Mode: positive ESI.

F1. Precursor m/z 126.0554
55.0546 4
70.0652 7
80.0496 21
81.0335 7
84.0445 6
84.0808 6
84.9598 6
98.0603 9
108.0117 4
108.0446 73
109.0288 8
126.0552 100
Ion formula C6H8NO2+; adduct and structure open. Possibly formed in the source. Retention time: 117 s.
Fragment ions: 55.0546 C4H7+; 70.0652 C4H8N+; 80.0496 C5H6N+; 81.0335 C5H5O+; 84.0445 C4H6NO+; 98.0603 C5H8NO+; 108.0446 C6H6NO+; 109.0288 C6H5O2+; 126.0552 precursor

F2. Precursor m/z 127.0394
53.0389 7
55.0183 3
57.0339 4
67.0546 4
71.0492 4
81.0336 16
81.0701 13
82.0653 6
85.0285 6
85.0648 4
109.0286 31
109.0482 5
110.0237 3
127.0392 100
Ion formula C6H7O3+; adduct and structure open. Retention time: 100 s.
Fragment ions: 53.0389 C4H5+; 55.0183 C3H3O+; 57.0339 C3H5O+; 71.0492 C4H7O+; 81.0336 C5H5O+; 85.0285 C4H5O2+; 109.0286 C6H5O2+; 127.0392 precursor

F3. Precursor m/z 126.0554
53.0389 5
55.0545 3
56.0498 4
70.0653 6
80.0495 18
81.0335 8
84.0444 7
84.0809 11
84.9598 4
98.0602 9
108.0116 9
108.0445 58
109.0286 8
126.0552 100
Ion formula C6H8NO2+; adduct and structure open. Possibly formed in the source. Retention time: 94 s.
Fragment ions: 53.0389 C4H5+; 55.0545 C4H7+; 56.0498 C3H6N+; 70.0653 C4H8N+; 80.0495 C5H6N+; 81.0335 C5H5O+; 84.0444 C4H6NO+; 98.0602 C5H8NO+; 108.0445 C6H6NO+; 109.0286 C6H5O2+; 126.0552 precursor

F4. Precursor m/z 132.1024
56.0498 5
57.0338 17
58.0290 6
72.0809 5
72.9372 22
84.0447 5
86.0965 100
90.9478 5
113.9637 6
Likely formula C6H13NO2 ([M+H]+, ion C6H14NO2+). Retention time: 82 s.
Fragment ions: 56.0498 C3H6N+; 57.0338 C3H5O+; 58.0290 C2H4NO+; 72.0809 C4H10N+; 84.0447 C4H6NO+; 86.0965 C5H12N+
Possible structures for C6H13NO2 [M+H]+ (probability): Leucine, CC(C)CC(N)C(=O)O (0.17); Isoleucine, CCC(C)C(N)C(=O)O (0.14); something else (0.69)

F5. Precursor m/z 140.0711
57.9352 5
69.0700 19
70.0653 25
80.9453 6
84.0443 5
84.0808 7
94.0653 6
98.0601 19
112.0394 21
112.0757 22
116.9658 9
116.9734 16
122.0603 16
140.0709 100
Ion formula C7H10NO2+; adduct and structure open. Retention time: 109 s.
Fragment ions: 69.0700 C5H9+; 70.0653 C4H8N+; 84.0443 C4H6NO+; 84.0808 C5H10N+; 94.0653 C6H8N+; 98.0601 C5H8NO+; 112.0394 C5H6NO2+; 112.0757 C6H10NO+; 122.0603 C7H8NO+; 140.0709 precursor

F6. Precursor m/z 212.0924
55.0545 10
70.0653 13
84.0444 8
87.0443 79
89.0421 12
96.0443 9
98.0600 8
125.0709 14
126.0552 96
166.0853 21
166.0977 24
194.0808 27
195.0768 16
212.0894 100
Unknown. Retention time: 79 s.

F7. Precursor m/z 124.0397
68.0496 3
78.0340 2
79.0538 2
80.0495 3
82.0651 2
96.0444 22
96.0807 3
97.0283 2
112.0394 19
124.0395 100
Ion formula C6H6NO2+; adduct and structure open. Retention time: 101 s.
Fragment ions: 68.0496 C4H6N+; 78.0340 C5H4N+; 80.0495 C5H6N+; 96.0444 C5H6NO+; 97.0283 C5H5O2+; 124.0395 precursor

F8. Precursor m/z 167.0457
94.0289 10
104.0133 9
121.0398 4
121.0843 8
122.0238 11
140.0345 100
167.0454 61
Likely formula C7H6N2O3 ([M+H]+, ion C7H7N2O3+). Retention time: 114 s.
Fragment ions: 94.0289 C5H4NO+; 121.0398 C6H5N2O+; 122.0238 C6H4NO2+; 140.0345 C6H6NO3+; 167.0454 precursor
Possible structures for C7H6N2O3 [M+H]+ (probability): 6-carbamoylpyridine-2-carboxylic acid, NC(=O)c1cccc(C(=O)O)n1 (0.14); 2-carbamoylpyridine-4-carboxylic acid, NC(=O)c1cc(C(=O)O)ccn1 (0.05); something else (0.81)

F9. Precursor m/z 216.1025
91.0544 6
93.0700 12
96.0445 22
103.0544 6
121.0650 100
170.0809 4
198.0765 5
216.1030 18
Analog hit: FA 8:2;O amide of tyramine | [M+H-H2O]+ | delta -42.0470 | -C3H6. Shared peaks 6, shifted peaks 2. Ion formula C13H14NO2+. The link is tentative. Retention time: 113 s.
Fragment ions: 91.0544 C7H7+; 93.0700 C7H9+; 96.0445 C5H6NO+; 103.0544 C8H7+; 121.0650 C8H9O+; 216.1030 precursor

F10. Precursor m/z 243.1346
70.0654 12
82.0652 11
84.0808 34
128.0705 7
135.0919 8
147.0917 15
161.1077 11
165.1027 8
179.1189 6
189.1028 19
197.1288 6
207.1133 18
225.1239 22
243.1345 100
Likely formula C11H18N2O4 ([M+H]+, ion C11H19N2O4+). Retention time: 75 s.
Fragment ions: 70.0654 C4H8N+; 82.0652 C5H8N+; 84.0808 C5H10N+; 128.0705 C6H10NO2+; 135.0919 C8H11N2+; 147.0917 C9H11N2+; 161.1077 C10H13N2+; 165.1027 C9H13N2O+; 179.1189 C10H15N2O+; 189.1028 C11H13N2O+; 197.1288 C10H17N2O2+; 207.1133 C11H15N2O2+; 225.1239 C11H17N2O3+; 243.1345 precursor

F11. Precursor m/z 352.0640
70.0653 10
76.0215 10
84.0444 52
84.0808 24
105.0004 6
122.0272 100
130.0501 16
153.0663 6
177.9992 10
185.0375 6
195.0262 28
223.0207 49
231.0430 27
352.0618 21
Ion formula C11H18N3O6S2+; adduct and structure open. Retention time: 94 s.
Fragment ions: 70.0653 C4H8N+; 76.0215 C2H6NS+; 84.0444 C4H6NO+; 84.0808 C5H10N+; 105.0004 C3H5O2S+; 122.0272 C3H8NO2S+; 130.0501 C5H8NO3+; 153.0663 C7H9N2O2+; 177.9992 C5H8NO2S2+; 185.0375 C7H9N2O2S+; 195.0262 C5H11N2O2S2+; 223.0207 C6H11N2O3S2+; 231.0430 C8H11N2O4S+; 352.0618 precursor
Possible structures (probability): NC(CCC(=O)NC(CSSCC(N)C(=O)O)C(=O)O)C(=O)O as [M+H-H2O]+ (0.19); NC(CCC(=O)NC1CSSCC(C(=O)O)NC1=O)C(=O)O as [M+H]+ (0.08); something else (0.73)

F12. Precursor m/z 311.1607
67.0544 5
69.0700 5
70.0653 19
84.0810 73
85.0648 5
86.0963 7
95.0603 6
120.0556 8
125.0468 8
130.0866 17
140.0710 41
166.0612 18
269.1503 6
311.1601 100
Ion formula C15H23N2O5+; adduct and structure open. Another ion of the same compound would help confirm this. Retention time: 76 s.
Fragment ions: 67.0544 C5H7+; 69.0700 C5H9+; 70.0653 C4H8N+; 84.0810 C5H10N+; 85.0648 C5H9O+; 86.0963 C5H12N+; 95.0603 C5H7N2+; 125.0468 C6H7NO2+•; 130.0866 C6H12NO2+; 140.0710 C7H10NO2+; 269.1503 C13H21N2O4+; 311.1601 precursor

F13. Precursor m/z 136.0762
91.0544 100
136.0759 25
Ion formula C8H10NO+; adduct and structure open. Class: Benzene and substituted derivatives. Possibly formed in the source. Retention time: 73 s.
Fragment ions: 91.0544 C7H7+; 136.0759 precursor

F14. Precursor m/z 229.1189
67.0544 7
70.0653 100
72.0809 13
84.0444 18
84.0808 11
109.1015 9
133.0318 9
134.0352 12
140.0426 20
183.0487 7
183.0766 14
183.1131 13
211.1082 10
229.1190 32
Ion formula C10H17N2O4+; adduct and structure open. Class: Carboxylic acids and derivatives. Retention time: 108 s.
Fragment ions: 67.0544 C5H7+; 70.0653 C4H8N+; 72.0809 C4H10N+; 84.0444 C4H6NO+; 84.0808 C5H10N+; 109.1015 C8H13+; 183.0766 C8H11N2O3+; 183.1131 C9H15N2O2+; 211.1082 C10H15N2O3+; 229.1190 precursor

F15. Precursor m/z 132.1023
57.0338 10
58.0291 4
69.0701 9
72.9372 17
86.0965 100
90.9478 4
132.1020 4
Ion formula C6H14NO2+; adduct and structure open. Possibly formed in the source. Retention time: 105 s.
Fragment ions: 57.0338 C3H5O+; 58.0291 C2H4NO+; 69.0701 C5H9+; 86.0965 C5H12N+; 132.1020 precursor

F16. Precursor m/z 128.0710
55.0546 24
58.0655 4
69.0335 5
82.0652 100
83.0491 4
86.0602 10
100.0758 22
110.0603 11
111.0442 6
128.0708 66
Ion formula C6H10NO2+; adduct and structure open. Class: Carboxylic acids and derivatives. Retention time: 84 s.
Fragment ions: 55.0546 C4H7+; 58.0655 C3H8N+; 69.0335 C4H5O+; 82.0652 C5H8N+; 83.0491 C5H7O+; 86.0602 C4H8NO+; 100.0758 C5H10NO+; 110.0603 C6H8NO+; 111.0442 C6H7O2+; 128.0708 precursor

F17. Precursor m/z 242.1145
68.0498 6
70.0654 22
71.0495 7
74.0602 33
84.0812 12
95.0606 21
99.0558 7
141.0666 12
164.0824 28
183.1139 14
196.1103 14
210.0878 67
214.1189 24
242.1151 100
Likely formula C10H15N3O4 ([M+H]+, ion C10H16N3O4+). Retention time: 76 s.
Fragment ions: 68.0498 C4H6N+; 70.0654 C4H8N+; 71.0495 C4H7O+; 74.0602 C3H8NO+; 84.0812 C5H10N+; 95.0606 C5H7N2+; 99.0558 C4H7N2O+; 141.0666 C6H9N2O2+; 164.0824 C8H10N3O+; 183.1139 C9H15N2O2+; 210.0878 C9H12N3O3+; 214.1189 C9H16N3O3+; 242.1151 precursor
Possible structures for C10H15N3O4 [M+H]+ (probability): 2-imino-3-methylene-5-(carboxy-threoninyl)pyrrolidine, C=C1CC(C(=O)NC(C(=O)O)C(C)O)NC1=N (0.10); something else (0.90)

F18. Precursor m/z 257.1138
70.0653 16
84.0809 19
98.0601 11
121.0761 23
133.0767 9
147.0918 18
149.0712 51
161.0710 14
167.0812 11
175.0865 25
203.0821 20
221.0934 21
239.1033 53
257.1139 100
Likely formula C11H16N2O5 ([M+H]+, ion C11H17N2O5+). Retention time: 96 s.
Fragment ions: 70.0653 C4H8N+; 84.0809 C5H10N+; 98.0601 C5H8NO+; 121.0761 C7H9N2+; 133.0767 C8H9N2+; 147.0918 C9H11N2+; 149.0712 C8H9N2O+; 161.0710 C9H9N2O+; 167.0812 C8H11N2O2+; 175.0865 C10H11N2O+; 203.0821 C11H11N2O2+; 221.0934 C11H13N2O3+; 239.1033 C11H15N2O4+; 257.1139 precursor

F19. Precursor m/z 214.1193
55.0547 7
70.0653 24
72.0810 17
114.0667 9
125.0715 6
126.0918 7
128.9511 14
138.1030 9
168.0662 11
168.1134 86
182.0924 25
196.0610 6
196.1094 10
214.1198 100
Ion formula C9H16N3O3+; adduct and structure open. Class: Carboxylic acids and derivatives. Retention time: 73 s.
Fragment ions: 55.0547 C4H7+; 70.0653 C4H8N+; 72.0810 C4H10N+; 114.0667 C4H8N3O+; 125.0715 C6H9N2O+; 126.0918 C7H12NO+; 138.1030 C7H12N3+; 168.0662 C8H10NO3+; 168.1134 C8H14N3O+; 182.0924 C8H12N3O2+; 214.1198 precursor

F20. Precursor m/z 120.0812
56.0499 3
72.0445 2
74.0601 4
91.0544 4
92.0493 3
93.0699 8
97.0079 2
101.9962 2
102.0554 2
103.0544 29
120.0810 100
Ion formula C8H10N+; adduct and structure open. Retention time: 96 s.
Fragment ions: 56.0499 C3H6N+; 91.0544 C7H7+; 92.0493 C6H6N+; 93.0699 C7H9+; 103.0544 C8H7+; 120.0810 precursor

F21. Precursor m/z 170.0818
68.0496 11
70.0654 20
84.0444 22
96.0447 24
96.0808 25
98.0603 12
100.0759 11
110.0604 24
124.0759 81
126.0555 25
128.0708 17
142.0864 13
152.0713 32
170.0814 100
Ion formula C8H12NO3+; adduct and structure open. Retention time: 80 s.
Fragment ions: 68.0496 C4H6N+; 70.0654 C4H8N+; 84.0444 C4H6NO+; 96.0447 C5H6NO+; 96.0808 C6H10N+; 98.0603 C5H8NO+; 100.0759 C5H10NO+; 110.0604 C6H8NO+; 124.0759 C7H10NO+; 126.0555 C6H8NO2+; 128.0708 C6H10NO2+; 142.0864 C7H12NO2+; 152.0713 C8H10NO2+; 170.0814 precursor

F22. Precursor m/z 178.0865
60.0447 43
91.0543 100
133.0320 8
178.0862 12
Ion formula C10H12NO2+; adduct and structure open. Retention time: 86 s.
Fragment ions: 60.0447 C2H6NO+; 91.0543 C7H7+; 178.0862 precursor

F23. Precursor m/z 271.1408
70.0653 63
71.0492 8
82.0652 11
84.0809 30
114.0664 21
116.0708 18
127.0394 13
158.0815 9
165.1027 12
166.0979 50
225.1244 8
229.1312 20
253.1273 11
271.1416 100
Likely formula C11H18N4O4 ([M+H]+, ion C11H19N4O4+). Retention time: 75 s.
Fragment ions: 70.0653 C4H8N+; 71.0492 C4H7O+; 82.0652 C5H8N+; 84.0809 C5H10N+; 114.0664 C4H8N3O+; 116.0708 C5H10NO2+; 127.0394 C6H7O3+; 158.0815 C7H12NO3+; 165.1027 C9H13N2O+; 166.0979 C8H12N3O+; 271.1416 precursor
Possible structures for C11H18N4O4 [M+H]+ (probability): CC(=O)NC(CCCN=C1NC(=O)C(C)N1)C(=O)O (in silico) (0.19); something else (0.81)

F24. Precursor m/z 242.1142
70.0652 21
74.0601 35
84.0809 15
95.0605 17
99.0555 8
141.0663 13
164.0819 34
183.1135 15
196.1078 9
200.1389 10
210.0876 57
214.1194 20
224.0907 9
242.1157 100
No annotation. Retention time: 80 s.

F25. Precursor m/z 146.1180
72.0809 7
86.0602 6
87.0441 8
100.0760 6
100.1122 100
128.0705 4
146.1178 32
Ion formula C7H16NO2+; adduct and structure open. Retention time: 73 s.
Fragment ions: 72.0809 C4H10N+; 86.0602 C4H8NO+; 87.0441 C4H7O2+; 100.0760 C5H10NO+; 100.1122 C6H14N+; 146.1178 precursor

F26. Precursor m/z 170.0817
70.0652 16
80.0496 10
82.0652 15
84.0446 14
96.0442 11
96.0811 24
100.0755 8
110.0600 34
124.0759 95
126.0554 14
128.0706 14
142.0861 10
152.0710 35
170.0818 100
Ion formula C8H12NO3+; adduct and structure open. Retention time: 102 s.
Fragment ions: 70.0652 C4H8N+; 80.0496 C5H6N+; 82.0652 C5H8N+; 84.0446 C4H6NO+; 96.0442 C5H6NO+; 96.0811 C6H10N+; 100.0755 C5H10NO+; 110.0600 C6H8NO+; 124.0759 C7H10NO+; 126.0554 C6H8NO2+; 128.0706 C6H10NO2+; 142.0861 C7H12NO2+; 152.0710 C8H10NO2+; 170.0818 precursor

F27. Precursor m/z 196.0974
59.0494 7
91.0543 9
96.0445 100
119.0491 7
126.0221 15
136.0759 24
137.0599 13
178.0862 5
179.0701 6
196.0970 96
Ion formula C10H14NO3+; adduct and structure open. Retention time: 111 s.
Fragment ions: 59.0494 C3H7O+; 91.0543 C7H7+; 96.0445 C5H6NO+; 119.0491 C8H7O+; 136.0759 C8H10NO+; 137.0599 C8H9O2+; 178.0862 C10H12NO2+; 179.0701 C10H11O3+; 196.0970 precursor

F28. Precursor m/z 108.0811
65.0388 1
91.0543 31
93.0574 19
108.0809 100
Likely formula C7H9N ([M+H]+, ion C7H10N+). Class: Benzene and substituted derivatives. Retention time: 111 s.
Fragment ions: 65.0388 C5H5+; 91.0543 C7H7+; 93.0574 C6H7N+•; 108.0809 precursor
Possible structures for C7H9N [M+H]+ (probability): o-Toluidine, Cc1ccccc1N (0.17); 4-Methylaniline, Cc1ccc(N)cc1 (0.13); something else (0.70)

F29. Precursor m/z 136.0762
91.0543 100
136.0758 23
Ion formula C8H10NO+; adduct and structure open. Retention time: 111 s.
Fragment ions: 91.0543 C7H7+; 136.0758 precursor

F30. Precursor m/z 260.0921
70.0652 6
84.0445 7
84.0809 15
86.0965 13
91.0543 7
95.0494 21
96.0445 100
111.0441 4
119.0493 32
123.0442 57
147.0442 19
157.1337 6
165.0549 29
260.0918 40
Likely formula C14H14NO4 ([M]+, ion C14H14NO4+). Retention time: 83 s.
Fragment ions: 70.0652 C4H8N+; 84.0445 C4H6NO+; 91.0543 C7H7+; 95.0494 C6H7O+; 96.0445 C5H6NO+; 111.0441 C6H7O2+; 119.0493 C8H7O+; 123.0442 C7H7O2+; 147.0442 C9H7O2+; 165.0549 C9H9O3+; 260.0918 precursor
Possible structures for C14H14NO4 [M]+ (probability): O=C(O)C(Cc1ccc(O)cc1)[n+]1cccc(O)c1 (in silico) (0.22); something else (0.78)

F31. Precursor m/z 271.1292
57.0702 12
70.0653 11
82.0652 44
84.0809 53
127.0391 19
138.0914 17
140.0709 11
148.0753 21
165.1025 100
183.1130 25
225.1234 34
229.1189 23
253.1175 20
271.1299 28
Ion formula C12H19N2O5+; adduct and structure open. Retention time: 111 s.
Fragment ions: 57.0702 C4H9+; 70.0653 C4H8N+; 82.0652 C5H8N+; 84.0809 C5H10N+; 127.0391 C6H7O3+; 138.0914 C8H12NO+; 140.0709 C7H10NO2+; 148.0753 C9H10NO+; 165.1025 C9H13N2O+; 183.1130 C9H15N2O2+; 225.1234 C11H17N2O3+; 229.1189 C10H17N2O4+; 271.1299 precursor

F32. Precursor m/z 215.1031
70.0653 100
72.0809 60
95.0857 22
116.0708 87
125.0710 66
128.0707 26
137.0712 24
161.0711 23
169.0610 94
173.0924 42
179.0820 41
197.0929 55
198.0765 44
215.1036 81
Ion formula C9H15N2O4+; adduct and structure open. Retention time: 85 s.
Fragment ions: 70.0653 C4H8N+; 72.0809 C4H10N+; 95.0857 C7H11+; 116.0708 C5H10NO2+; 125.0710 C6H9N2O+; 128.0707 C6H10NO2+; 137.0712 C7H9N2O+; 161.0711 C9H9N2O+; 169.0610 C7H9N2O3+; 173.0924 C7H13N2O3+; 179.0820 C9H11N2O2+; 197.0929 C9H13N2O3+; 198.0765 C9H12NO4+; 215.1036 precursor
Possible structures (probability): 4-oxo-4-[(2-oxopiperidin-3-yl)amino]butanoic acid, O=C(O)CCC(=O)NC1CCCNC1=O as [M+H]+ (0.20); N2-Succinyl-ornithine, NCCCC(NC(=O)CCC(=O)O)C(=O)O as [M+H-H2O]+ (0.04); 5-amino-2-[[(E)-4-oxobut-2-enoyl]amino]pentanoic acid, NCCCC(NC(=O)C=CC=O)C(=O)O as [M+H]+ (0.03); something else (0.73)

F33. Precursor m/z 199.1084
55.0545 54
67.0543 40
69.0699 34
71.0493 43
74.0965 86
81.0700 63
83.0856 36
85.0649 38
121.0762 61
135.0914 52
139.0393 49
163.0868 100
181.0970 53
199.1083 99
Likely formula C9H14N2O3 ([M+H]+, ion C9H15N2O3+). Retention time: 88 s.
Fragment ions: 55.0545 C4H7+; 67.0543 C5H7+; 69.0699 C5H9+; 71.0493 C4H7O+; 74.0965 C4H12N+; 81.0700 C6H9+; 83.0856 C6H11+; 85.0649 C5H9O+; 121.0762 C7H9N2+; 135.0914 C8H11N2+; 139.0393 C7H7O3+; 163.0868 C9H11N2O+; 181.0970 C9H13N2O2+; 199.1083 precursor
Possible structures for C9H14N2O3 [M+H]+ (probability): 2-Methyl-3-(2',3',4'-trihydroxybutyl)pyrazine, Cc1nccnc1CC(O)C(O)CO (0.28); 4-(6-methylpyrazin-2-yl)butane-1,2,3-triol, Cc1cncc(CC(O)C(O)CO)n1 (0.12); something else (0.60)

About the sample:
Species: Mus musculus
Instrument: Q Exactive
Sample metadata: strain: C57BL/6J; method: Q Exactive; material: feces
Data set: Hyperglycemic Gut Antibiotic Resilience
Keywords: amoxicillin, streptozotocin, mice, hyperglycemia
MassIVE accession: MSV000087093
